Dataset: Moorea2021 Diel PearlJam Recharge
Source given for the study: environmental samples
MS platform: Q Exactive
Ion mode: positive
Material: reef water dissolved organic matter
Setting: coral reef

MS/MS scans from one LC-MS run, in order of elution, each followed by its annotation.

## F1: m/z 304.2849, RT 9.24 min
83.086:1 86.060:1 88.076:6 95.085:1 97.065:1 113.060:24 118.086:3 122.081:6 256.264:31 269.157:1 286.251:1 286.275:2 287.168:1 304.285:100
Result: Fragment formulas: 286.275 C17H36NO2+, 256.264 C16H34NO+, 122.081 C4H12NO3+, 118.086 C5H12NO2+, 113.060 C6H9O2+, 88.076 C4H10NO+. The ion is C17H38NO3+. Class: Organonitrogen compounds.

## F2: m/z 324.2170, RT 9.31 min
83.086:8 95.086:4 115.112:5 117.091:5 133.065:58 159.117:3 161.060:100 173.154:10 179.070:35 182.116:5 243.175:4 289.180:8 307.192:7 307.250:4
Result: Assigned ions: 289.180 C18H25O3+, 179.070 C10H11O3+, 173.154 C10H21O2+, 161.060 C10H9O2+, 133.065 C9H9O+, 83.086 C6H11+. The ion is C18H30NO4+.

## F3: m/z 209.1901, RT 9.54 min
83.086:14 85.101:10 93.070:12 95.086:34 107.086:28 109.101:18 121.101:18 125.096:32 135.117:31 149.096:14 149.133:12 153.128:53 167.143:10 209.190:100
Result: Peaks explained: 153.128 C10H17O+, 135.117 C10H15+, 125.096 C8H13O+, 121.101 C9H13+, 107.086 C8H11+, 95.086 C7H11+. The ion is C14H25O+.
